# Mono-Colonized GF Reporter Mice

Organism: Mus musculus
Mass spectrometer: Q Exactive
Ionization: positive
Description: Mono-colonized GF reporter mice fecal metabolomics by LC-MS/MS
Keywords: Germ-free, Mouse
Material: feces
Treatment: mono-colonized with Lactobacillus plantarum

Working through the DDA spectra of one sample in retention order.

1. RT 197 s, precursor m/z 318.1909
95.0856/26% [C7H11+]
97.0649/100% [C6H9O+]
99.0441/19% [C5H7O2+]
99.0805/41% [C6H11O+]
101.0598/27% [C5H9O2+]
109.0650/15% [C7H9O+]
109.1013/12% [C8H13+]
111.0806/17% [C7H11O+]
113.0598/94% [C6H9O2+]
115.0755/11% [C6H11O2+]
123.0806/38%
125.0964/12% [C8H13O+]
127.0756/46% [C7H11O2+]
137.0965/10% [C9H13O+]
Result: C15H28NO6+; most likely C15H24O6 as [M+NH4]+. No structure assigned. Estimated probability 0.95.

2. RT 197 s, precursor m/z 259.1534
95.0855/16% [C7H11+]
97.0648/22% [C6H9O+]
109.0650/19% [C7H9O+]
111.0441/19% [C6H7O2+]
121.1013/12% [C9H13+]
123.0806/19%
125.0599/16% [C7H9O2+]
137.0964/23% [C9H13O+]
149.1326/26% [C11H17+]
153.1276/21% [C10H17O+]
177.1276/39% [C12H17O+]
183.1019/12% [C10H15O3+]
195.1384/100% [C12H19O2+]
196.1417/15%
Result: C13H23O5+; most likely C13H22O5 as [M+H]+. No structure assigned. Estimated probability 0.94.

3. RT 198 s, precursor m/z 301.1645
95.0855/29% [C7H11+]
97.0648/100% [C6H9O+]
101.0598/33% [C5H9O2+]
109.0648/25% [C7H9O+]
111.0441/25% [C6H7O2+]
113.0598/48% [C6H9O2+]
121.1013/72% [C9H13+]
123.0806/83%
161.1326/22% [C12H17+]
169.0860/27% [C9H13O3+]
179.1433/24% [C12H19O+]
189.1276/23% [C13H17O+]
209.1174/33% [C12H17O3+]
255.1128/70%
Result: Ion formula C15H25O6+; adduct and structure open. Estimated probability 0.99.

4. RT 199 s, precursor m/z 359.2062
74.0967/27%
95.0856/42% [C7H11+]
97.0649/100% [C6H9O+]
99.0441/55% [C5H7O2+]
101.0598/41% [C5H9O2+]
109.0650/49% [C7H9O+]
113.0598/41% [C6H9O2+]
115.0756/38% [C6H11O2+]
121.1013/30% [C9H13+]
123.0806/73%
125.0600/26% [C7H9O2+]
137.0966/36% [C9H13O+]
139.0756/34% [C8H11O2+]
169.0862/34% [C9H13O3+]
Result: Ion formula C18H31O7+; adduct and structure open. Estimated probability 0.90.

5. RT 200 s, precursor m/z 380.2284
55.0547/35% [C4H7+]
57.0340/37% [C3H5O+]
59.0496/30% [C3H7O+]
71.0495/29% [C4H7O+]
73.0651/20% [C4H9O+]
83.0493/16% [C5H7O+]
95.0856/17% [C7H11+]
97.0649/100% [C6H9O+]
99.0441/54% [C5H7O2+]
101.0598/41% [C5H9O2+]
111.0806/32% [C7H11O+]
113.0598/29% [C6H9O2+]
115.0756/25% [C6H11O2+]
123.0807/37%
Result: C17H34NO8+; most likely C17H30O8 as [M+NH4]+. No structure assigned. Estimated probability 0.97.

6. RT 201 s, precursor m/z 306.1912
55.0548/9% [C4H7+]
59.0496/12% [C3H7O+]
67.0546/13% [C5H7+]
69.0702/12% [C5H9+]
71.0495/9% [C4H7O+]
79.0545/8% [C6H7+]
95.0855/9% [C7H11+]
97.0649/39% [C6H9O+]
99.0441/14% [C5H7O2+]
101.0598/18% [C5H9O2+]
111.0806/17% [C7H11O+]
113.0598/100% [C6H9O2+]
121.1014/9% [C9H13+]
123.0806/10%
Result: C14H28NO6+; most likely C14H24O6 as [M+NH4]+. No structure assigned. Estimated probability 0.97.

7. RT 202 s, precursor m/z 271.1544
95.0856/34% [C7H11+]
97.0649/53% [C6H9O+]
101.0598/54% [C5H9O2+]
109.1014/35% [C8H13+]
111.0807/30% [C7H11O+]
113.0599/100% [C6H9O2+]
119.0858/31% [C9H11+]
121.1014/47% [C9H13+]
123.0807/48%
133.1014/28% [C10H13+]
173.1327/32% [C13H17+]
219.1380/71%
237.1483/48%
255.1593/28%
Result: Ion formula C14H23O5+; adduct and structure open. Estimated probability 0.99.

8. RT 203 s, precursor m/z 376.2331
95.0856/21% [C7H11+]
97.0649/100% [C6H9O+]
99.0441/33% [C5H7O2+]
99.0805/14% [C6H11O+]
101.0598/22% [C5H9O2+]
109.0650/22% [C7H9O+]
109.1014/15% [C8H13+]
113.0599/23% [C6H9O2+]
115.0756/20% [C6H11O2+]
121.1014/17% [C9H13+]
123.0807/42%
125.0600/12% [C7H9O2+]
137.0965/17% [C9H13O+]
169.0862/12% [C9H13O3+]
Result: C18H34NO7+; most likely C18H30O7 as [M+NH4]+. No structure assigned. Estimated probability 0.94.
